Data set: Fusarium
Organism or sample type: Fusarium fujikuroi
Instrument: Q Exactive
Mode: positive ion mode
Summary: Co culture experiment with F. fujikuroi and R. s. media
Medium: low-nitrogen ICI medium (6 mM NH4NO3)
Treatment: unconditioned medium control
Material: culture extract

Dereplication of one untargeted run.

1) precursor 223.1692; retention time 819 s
69.0709 (202) <C5H9+ loss of C9H14O2>, 81.0708 (222) <C6H9+ loss of C8H14O2>, 83.0863 (295) <C6H11+ loss of C8H12O2>, 93.0707 (386) <C7H9+ loss of C7H14O2>, 95.0863 (301) <C7H11+ loss of C7H12O2>, 107.0861 (999) <C8H11+ loss of C6H12O2>, 121.1016 (549) <C9H13+ loss of C5H10O2>, 135.1173 (275) <C10H15+ loss of C4H8O2>, 163.1481 (749) <C12H19+ loss of C2H4O2>, 200.9727 (243)
Call: Ion formula C14H23O2+; adduct and structure open. (p = 1.00).
Ranked candidates for C14H22O2 [M+H]+: 0.10 [1-ethenyl-2-(3-methylbut-2-enyl)cyclopentyl] acetate, C=CC1(OC(C)=O)CCCC1CC=C(C)C; 0.08 COC(=O)C1CCCC2C1=CCCC2(C)C; 0.06 COC(=O)C1CCC2C(=CCCC2(C)C)C1; 0.76 something else

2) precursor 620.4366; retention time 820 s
57.0710 (298) <C4H9+>, 87.0450 (172) <C4H7O2+>, 89.0606 (999) <C4H9O2+>, 100.1128 (315), 121.0652 (207) <C8H9O+>, 133.0864 (614) <C6H13O3+>, 165.0911 (163) <C10H13O2+>, 177.1125 (141) <C8H17O4+>, 233.1901 (250) <C16H25O+>, 277.2165 (306) <C18H29O2+>
Call: Ion formula C32H62NO10+; adduct and structure open. (p = 1.00)

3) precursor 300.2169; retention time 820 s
81.0708 (748) <C6H9+>, 89.0605 (361), 95.0864 (384) <C7H11+>, 105.0706 (360) <C8H9+ loss of C8H21NO4>, 107.0862 (999) <C8H11+ loss of C8H19NO4>, 121.1017 (289) <C9H13+ loss of C7H17NO4>, 133.0863 (242), 135.1174 (218) <C10H15+ loss of C6H15NO4>, 163.1482 (851) <C12H19+ loss of C4H11NO4>, 261.1236 (391)
Call: Likely formula C16H26O4 ([M+NH4]+, ion C16H30NO4+). (p = 0.99)

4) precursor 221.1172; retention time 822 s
83.0500 (287) <C5H7O+ loss of C8H10O2>, 107.0861 (96) <C8H11+ loss of C5H6O3>, 165.0547 (725) <C9H9O3+ loss of C4H8>, 175.1119 (166) <C12H15O+ loss of CH2O2>, 193.1227 (218) <C12H17O2+ loss of CO>, 203.1069 (810) <C13H15O2+ loss of H2O>, 204.1104 (138), 205.1590 (123), 219.1745 (170), 221.1173 (999) <C13H17O3+ precursor>
Call: Likely formula C13H16O3 ([M+H]+, ion C13H17O3+). (p = 0.95)

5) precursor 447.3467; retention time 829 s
73.0658 (592) <C4H9O+>, 101.0604 (310) <C5H9O2+>, 161.1328 (298) <C12H17+>, 175.1484 (289) <C13H19+>, 255.1380 (302), 321.2583 (521), 339.2687 (695), 357.2789 (999) <C24H37O2+ loss of C4H10O2>, 358.2816 (287), 429.3369 (676) <C28H45O3+ loss of H2O>
Call: Ion formula C28H47O4+; adduct and structure open. Class: Steroids and steroid derivatives. (p = 1.00)

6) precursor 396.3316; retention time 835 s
57.0710 (147) <C4H9+>, 71.0866 (225) <C5H11+>, 85.1020 (252) <C6H13+>, 89.0606 (999) <C4H9O2+>, 105.0705 (167) <C8H9+>, 133.0864 (447) <C6H13O3+>, 165.0549 (366), 233.0807 (141), 377.2629 (293), 378.2658 (136)
Call: Likely formula C20H42O6 ([M+NH4]+, ion C20H46NO6+). Class: Organooxygen compounds. (p = 0.98).
Ranked candidates for C20H42O6 [M+NH4]+: 0.28 2-[2-[2-[2-(2-decoxyethoxy)ethoxy]ethoxy]ethoxy]ethanol, CCCCCCCCCCOCCOCCOCCOCCOCCO; 0.04 CCCCCCC(C)CCOCCOCCOCCOCCOCCO; 0.04 CCCCCCCC(C)COCCOCCOCCOCCOCCO; 0.64 something else

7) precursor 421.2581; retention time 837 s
100.1128 (589), 121.1016 (451) <C9H13+>, 165.0913 (562) <C10H13O2+>, 239.1794 (441) <C18H23+ loss of C6H14O6>, 241.1953 (410) <C18H25+ loss of C6H12O6>, 257.1900 (554) <C18H25O+ loss of C6H12O5>, 285.1851 (999) <C19H25O2+ loss of C5H12O4>, 303.1959 (456) <C19H27O3+ loss of C5H10O3>, 331.1907 (671) <C20H27O4+ loss of C4H10O2>, 376.2593 (420)
Call: Ion formula C24H37O6+; adduct and structure open. (p = 0.99)

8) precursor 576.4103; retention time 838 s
57.0710 (266) <C4H9+>, 87.0450 (183) <C4H7O2+>, 89.0606 (999) <C4H9O2+>, 111.0671 (157), 121.0654 (221) <C8H9O+>, 133.0865 (606) <C6H13O3+>, 165.0915 (238) <C10H13O2+>, 233.1903 (220) <C16H25O+>, 277.2167 (410) <C18H29O2+>, 486.3277 (140)
Call: Ion formula C30H58NO9+; adduct and structure open. Class: Phenol ethers. (p = 0.99)

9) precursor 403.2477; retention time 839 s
105.0705 (367) <C8H9+>, 121.1017 (517) <C9H13+>, 153.0912 (426) <C9H13O2+>, 165.0912 (742) <C10H13O2+>, 239.1793 (670) <C18H23+ loss of C6H12O5>, 241.1947 (387) <C18H25+ loss of C6H10O5>, 257.1899 (669) <C18H25O+ loss of C6H10O4>, 285.1851 (999) <C19H25O2+ loss of C5H10O3>, 331.1913 (417) <C20H27O4+ loss of C4H8O>, 401.2869 (932)
Call: Ion formula C24H35O5+; adduct and structure open. (p = 0.99)

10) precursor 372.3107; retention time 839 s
72.0455 (51) <C3H6NO+>, 73.0295 (46) <C3H5O2+>, 74.0611 (999) <C3H8NO+>, 89.0607 (82), 105.0706 (307) <C8H9+>, 169.0861 (57) <C9H13O3+>, 223.1330 (118), 283.2622 (45), 294.2792 (80) <C19H36NO+ loss of C2H6O3>, 355.2628 (91)
Call: Ion formula C21H42NO4+; adduct and structure open. (p = 1.00)

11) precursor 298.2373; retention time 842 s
81.0708 (271) <C6H9+>, 95.0863 (999) <C7H11+>, 107.0861 (347) <C8H11+ loss of C9H21NO3>, 109.1018 (377) <C8H13+ loss of C9H19NO3>, 121.1016 (576) <C9H13+ loss of C8H19NO3>, 133.1016 (214) <C10H13+ loss of C7H19NO3>, 147.1170 (411) <C11H15+ loss of C6H17NO3>, 161.1326 (202) <C12H17+ loss of C5H15NO3>, 163.1481 (230) <C12H19+ loss of C5H13NO3>, 203.1799 (593) <C15H23+ loss of C2H9NO3>
Call: Likely formula C17H28O3 ([M+NH4]+, ion C17H32NO3+). (p = 0.98)

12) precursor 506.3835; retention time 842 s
76.0403 (528) <C2H6NO2+>, 130.1595 (265) <C8H20N+>, 132.1024 (999) <C6H14NO2+>, 215.1794 (196) <C16H23+>, 321.2580 (549), 339.2676 (786), 340.2719 (252), 367.3209 (944) <C23H43O3+ loss of C7H9NO2>, 470.3631 (575) <C30H48NO3+ loss of 2 H2O>, 471.3658 (234)
Call: Likely formula C30H51NO5 ([M+H]+, ion C30H52NO5+). Class: Steroids and steroid derivatives. (p = 0.99)

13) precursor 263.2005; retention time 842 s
81.0708 (267) <C6H9+ loss of C11H18O2>, 95.0863 (992) <C7H11+ loss of C10H16O2>, 107.0861 (640) <C8H11+ loss of C9H16O2>, 109.1017 (318) <C8H13+ loss of C9H14O2>, 121.1017 (979) <C9H13+ loss of C8H14O2>, 133.1016 (245) <C10H13+ loss of C7H14O2>, 147.1170 (421) <C11H15+ loss of C6H12O2>, 161.1326 (310) <C12H17+ loss of C5H10O2>, 175.1484 (224) <C13H19+ loss of C4H8O2>, 203.1799 (999) <C15H23+ loss of C2H4O2>
Call: Ion formula C17H27O2+; adduct and structure open. Class: Prenol lipids. (p = 1.00)

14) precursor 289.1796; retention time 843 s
133.1016 (441) <C10H13+ loss of C8H12O3>, 161.0964 (159) <C11H13O+ loss of C7H12O2>, 176.1199 (198) <C12H16O+•>, 211.1485 (999) <C16H19+ loss of C2H6O3>, 212.1518 (193), 215.1434 (739) <C15H19O+ loss of C3H6O2>, 229.1588 (269) <C16H21O+ loss of C2H4O2>, 239.1431 (515) <C17H19O+ loss of CH6O2>, 257.1536 (562) <C17H21O2+ loss of CH4O>, 289.1799 (251) <C18H25O3+ precursor>
Call: Ion formula C18H25O3+; adduct and structure open. (p = 1.00)

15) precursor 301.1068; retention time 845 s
67.0553 (288) <C5H7+>, 89.0606 (153), 95.0499 (961) <C6H7O+>, 190.0863 (121), 205.0499 (186) <C11H9O4+ loss of C6H8O>, 207.0656 (376) <C11H11O4+ loss of C6H6O>, 255.1017 (128) <C16H15O3+ loss of CH2O2>, 261.1236 (187), 273.1119 (135) <C16H17O4+ loss of CO>, 301.1071 (999) <C17H17O5+ precursor>
Call: Ion formula C17H17O5+; adduct and structure open. (p = 1.00)

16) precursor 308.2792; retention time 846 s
57.0710 (146) <C4H9+>, 71.0866 (267) <C5H11+>, 73.0658 (70) <C4H9O+>, 83.0864 (72) <C6H11+>, 85.1020 (248) <C6H13+>, 89.0606 (999), 101.0604 (88) <C5H9O2+>, 105.0704 (102) <C8H9+>, 133.0864 (208), 151.0966 (432) <C6H15O4+ loss of C10H23N>
Call: Likely formula C16H34O4 ([M+NH4]+, ion C16H38NO4+). Class: Organooxygen compounds. (p = 0.95).
Ranked candidates for C16H34O4 [M+NH4]+: 0.49 2-[2-(2-decoxyethoxy)ethoxy]ethanol, CCCCCCCCCCOCCOCCOCCO; 0.14 2-[2-[2-(8-methylnonoxy)ethoxy]ethoxy]ethanol, CC(C)CCCCCCCOCCOCCOCCO; 0.06 2-[2-[2-(3-methylnonoxy)ethoxy]ethoxy]ethanol, CCCCCCC(C)CCOCCOCCOCCO; 0.04 2-[2-[2-(7-methylnonoxy)ethoxy]ethoxy]ethanol, CCC(C)CCCCCCOCCOCCOCCO; 0.27 something else

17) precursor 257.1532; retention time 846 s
60.0456 (218), 89.0607 (218), 95.0864 (219) <C7H11+ loss of C10H10O2>, 101.0606 (211) <C5H9O2+ loss of C12H12>, 129.0917 (371) <C7H13O2+ loss of C10H8>, 211.1484 (530) <C16H19+ loss of CH2O2>, 215.1433 (889) <C15H19O+ loss of C2H2O>, 229.1584 (314) <C16H21O+ loss of CO>, 239.1435 (424) <C17H19O+ loss of H2O>, 257.1542 (999) <C17H21O2+ precursor>
Call: Ion formula C17H21O2+; adduct and structure open. (p = 0.99)

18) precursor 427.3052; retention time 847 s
57.0710 (430) <C4H9+>, 89.0606 (999), 105.0706 (211) <C8H9+>, 121.0653 (663) <C8H9O+>, 133.0865 (481), 165.0912 (458) <C10H13O2+>, 233.1901 (202) <C16H25O+ loss of C8H18O5>, 245.0981 (180), 277.2163 (173) <C18H29O2+ loss of C6H14O4>, 357.2790 (126)
Call: Likely formula C24H42O6 ([M+H]+, ion C24H43O6+). (p = 0.91).
Ranked candidates for C24H42O6 [M+H]+: 0.43 CC(C)(C)CC(C)(C)c1ccc(OCCOCCOCCOCCOCCO)cc1; 0.57 something else

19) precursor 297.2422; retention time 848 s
81.0708 (523) <C6H9+>, 95.0864 (999) <C7H11+>, 107.0862 (318) <C8H11+ loss of C10H22O3>, 109.1017 (522) <C8H13+ loss of C10H20O3>, 121.1017 (431) <C9H13+ loss of C9H20O3>, 123.1173 (294) <C9H15+ loss of C9H18O3>, 149.1328 (288) <C11H17+ loss of C7H16O3>, 203.1798 (357) <C15H23+ loss of C3H10O3>, 233.2263 (337) <C17H29+ loss of CH2O2 + H2O>, 279.2324 (733) <C18H31O2+ loss of H2O>
Call: Ion formula C18H33O3+; adduct and structure open. (p = 1.00)

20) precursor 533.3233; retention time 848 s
89.0606 (220), 117.0551 (91) <C5H9O3+>, 121.0654 (66) <C8H9O+>, 133.0863 (139), 135.0810 (176) <C9H11O+>, 277.2158 (64), 312.0630 (68), 336.1594 (150), 364.1549 (61), 533.3242 (999) <C32H46NaO5+ precursor>
Call: Likely formula C32H46O5 ([M+Na]+, ion C32H46NaO5+). Class: Steroids and steroid derivatives. This ion alone may not settle the call. (p = 0.91)

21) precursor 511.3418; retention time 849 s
71.0866 (99) <C5H11+>, 89.0605 (103), 105.0705 (999) <C8H9+>, 135.0807 (98) <C9H11O+>, 137.0603 (202) <C8H9O2+>, 317.2264 (94) <C24H29+ loss of C8H18O5>, 335.2371 (252) <C24H31O+ loss of C8H16O4>, 336.2406 (82), 353.2475 (139) <C24H33O2+ loss of C8H14O3>, 457.3089 (86)
Call: Likely formula C32H46O5 ([M+H]+, ion C32H47O5+). Class: Steroids and steroid derivatives. (p = 0.99)

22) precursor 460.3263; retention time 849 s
69.0346 (358) <C4H5O+>, 71.0866 (447) <C5H11+>, 73.0294 (374) <C3H5O2+>, 81.0708 (560) <C6H9+>, 89.0605 (908), 95.0863 (613) <C7H11+>, 105.0706 (999) <C8H9+>, 109.1017 (369) <C8H13+>, 133.0864 (496), 263.2369 (401) <C18H31O+ loss of C6H15NO6>
Call: Ion formula C24H46NO7+; adduct and structure open. (p = 1.00)

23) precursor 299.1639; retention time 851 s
109.0290 (217) <C6H5O2+ loss of C13H18O>, 125.0603 (172) <C7H9O2+ loss of C12H14O>, 161.0963 (113) <C11H13O+ loss of C8H10O2>, 189.1278 (203) <C13H17O+ loss of C6H6O2>, 201.1278 (705) <C14H17O+ loss of C5H6O2>, 217.1227 (177) <C14H17O2+ loss of C5H6O>, 253.1587 (264) <C18H21O+ loss of CH2O2>, 266.1300 (187) <C18H18O2+•>, 281.1539 (276) <C19H21O2+ loss of H2O>, 299.1645 (999) <C19H23O3+ precursor>
Call: Ion formula C19H23O3+; adduct and structure open. (p = 1.00)

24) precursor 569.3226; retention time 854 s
134.0970 (999) <C9H12N+>, 135.1003 (89), 234.1489 (122) <C14H20NO2+>, 262.1438 (117) <C15H20NO3+>
Call: Ion formula C32H45N2O7+; adduct and structure open. This ion alone may not settle the call. (p = 0.90)

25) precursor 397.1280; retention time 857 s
100.1129 (85), 165.0548 (259) <C9H9O3+>, 165.0912 (209) <C10H13O2+>, 175.0757 (325) <C11H11O2+>, 199.0734 (48), 203.0706 (999) <C12H11O3+ loss of C10H10O4>, 204.0740 (127), 231.0654 (321) <C13H11O4+ loss of C9H10O3>, 232.0685 (52), 353.1387 (63) <C21H21O5+ loss of CO2>
Call: Ion formula C22H21O7+; adduct and structure open. (p = 0.99)

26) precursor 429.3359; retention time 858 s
73.0658 (94) <C4H9O+>, 127.0759 (999) <C7H11O2+>, 215.1797 (93) <C16H23+>, 321.2582 (271), 339.2684 (310) <C24H35O+ loss of C4H10O2>, 340.2720 (95), 357.2787 (275) <C24H37O2+ loss of C4H8O>, 413.3167 (123), 427.2956 (104), 429.3373 (564) <C28H45O3+ precursor>
Call: Ion formula C28H45O3+; adduct and structure open. Class: Steroids and steroid derivatives. (p = 1.00)

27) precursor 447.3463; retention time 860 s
101.0605 (155) <C5H9O2+>, 127.0759 (503) <C7H11O2+>, 215.1797 (159) <C16H23+>, 321.2580 (320), 339.2684 (534), 340.2715 (158), 357.2789 (723) <C24H37O2+ loss of C4H10O2>, 358.2828 (188), 429.3362 (357) <C28H45O3+ loss of H2O>, 447.3467 (999) <C28H47O4+ precursor>
Call: Ion formula C28H47O4+; adduct and structure open. Class: Steroids and steroid derivatives. (p = 1.00)

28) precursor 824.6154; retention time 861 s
67.0552 (431) <C5H7+>, 69.0709 (271) <C5H9+>, 71.0866 (579) <C5H11+>, 81.0708 (708) <C6H9+>, 83.0863 (320) <C6H11+>, 85.1021 (344) <C6H13+>, 95.0864 (667) <C7H11+>, 109.1016 (370) <C8H13+>, 683.5967 (999) <C45H79O4+ loss of C2H8NO4P>, 684.5995 (618)
Call: Ion formula C47H87NO8P+; adduct and structure open. Class: Glycerophospholipids. (p = 0.99)

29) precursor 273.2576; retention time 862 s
95.0863 (490) <C7H11+ loss of C13H22>, 109.1017 (400) <C8H13+ loss of C12H20>, 123.1173 (337) <C9H15+ loss of C11H18>, 135.1173 (225) <C10H15+ loss of C10H18>, 149.1327 (573) <C11H17+ loss of C9H16>, 163.1482 (782) <C12H19+ loss of C8H14>, 177.1640 (367) <C13H21+ loss of C7H12>, 203.1799 (214) <C15H23+ loss of C5H10>, 217.1953 (215) <C16H25+ loss of C4H8>, 273.2577 (999) <C20H33+ precursor>
Call: Ion formula C20H33+; adduct and structure open. (p = 1.00)

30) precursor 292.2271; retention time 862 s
71.0865 (101) <C5H11+>, 86.0608 (75) <C4H8NO+>, 105.0705 (861) <C8H9+ loss of C10H21NO2>, 106.0738 (64), 233.1900 (999) <C16H25O+ loss of C2H5NO>, 234.1934 (176)
Call: Ion formula C18H30NO2+; adduct and structure open. (p = 0.99)

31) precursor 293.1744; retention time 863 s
71.0865 (113) <C5H11+>, 86.0609 (72), 105.0705 (999) <C8H9+ loss of C9H16O4>, 106.0738 (94), 233.1900 (947), 234.1934 (198)
Call: Likely formula C17H24O4 ([M+H]+, ion C17H25O4+). (p = 0.96)

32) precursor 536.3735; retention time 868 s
71.0866 (153) <C5H11+>, 89.0604 (108), 105.0705 (999) <C8H9+>, 180.1021 (310) <C10H14NO2+>, 281.2949 (163), 282.2790 (771) <C18H36NO+>, 299.3062 (191), 321.2577 (201) <C24H33+>, 339.2683 (281) <C24H35O+ loss of C10H15NO3>, 518.3625 (98) <C34H48NO3+ loss of H2O>
Call: Ion formula C34H50NO4+; adduct and structure open. This ion alone may not settle the call. (p = 0.90)

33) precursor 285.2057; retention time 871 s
67.0553 (156) <C5H7+>, 69.0709 (227) <C5H9+>, 71.0866 (184) <C5H11+>, 81.0708 (898) <C6H9+>, 83.0864 (195) <C6H11+>, 95.0863 (917) <C7H11+ loss of C9H18O4>, 97.1020 (106) <C7H13+ loss of C9H16O4>, 109.1017 (999) <C8H13+ loss of C8H16O4>, 123.1172 (256) <C9H15+ loss of C7H14O4>, 165.1641 (145) <C12H21+ loss of C4H8O4>
Call: Likely formula C16H28O4 ([M+H]+, ion C16H29O4+). (p = 0.99)

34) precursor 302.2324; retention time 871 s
69.0709 (146) <C5H9+>, 71.0866 (135) <C5H11+>, 81.0708 (862) <C6H9+>, 83.0864 (196) <C6H11+>, 95.0863 (832) <C7H11+>, 109.1017 (999) <C8H13+ loss of C8H19NO4>, 113.0966 (135) <C7H13O+ loss of C9H19NO3>, 123.1174 (280) <C9H15+ loss of C7H17NO4>, 165.1640 (307) <C12H21+ loss of C4H11NO4>, 261.1233 (191)
Call: Likely formula C16H28O4 ([M+NH4]+, ion C16H32NO4+). (p = 0.97)

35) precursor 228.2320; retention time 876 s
60.0455 (999) <C2H6NO+ loss of C12H24>, 71.0865 (44) <C5H11+ loss of C9H19NO>, 86.0608 (64) <C4H8NO+ loss of C10H22>, 86.0972 (185) <C5H12N+ loss of C9H18O>, 119.9758 (63), 135.0809 (107), 163.9406 (75), 163.9647 (59), 181.9512 (72), 228.2324 (76) <C14H30NO+ precursor>
Call: Likely formula C14H29NO ([M+H]+, ion C14H30NO+). (p = 0.96)

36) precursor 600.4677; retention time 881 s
57.0709 (84) <C4H9+>, 59.0503 (103) <C3H7O+>, 71.0867 (149) <C5H11+>, 87.0447 (87) <C4H7O2+>, 89.0606 (999) <C4H9O2+>, 100.1129 (138), 133.0864 (683) <C6H13O3+>, 177.1122 (134) <C8H17O4+>, 227.0885 (83), 540.3635 (106)
Call: Ion formula C30H66NO10+; adduct and structure open. Class: Organooxygen compounds. (p = 0.99)

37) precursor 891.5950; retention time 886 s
397.2716 (230) <C24H38NaO3+>, 398.2745 (56), 457.2923 (999), 458.2958 (277)
Call: Ion formula C52H84NaO10+; adduct and structure open. (p = 0.98)

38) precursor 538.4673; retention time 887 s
57.0710 (378) <C4H9+>, 59.0503 (239) <C3H7O+>, 71.0866 (618) <C5H11+>, 85.1020 (463) <C6H13+>, 89.0606 (310), 281.2955 (217), 282.2787 (999) <C18H36NO+>, 283.2830 (240), 299.3059 (231), 355.2633 (422)
Call: Ion formula C29H64NO7+; adduct and structure open. (p = 0.94)
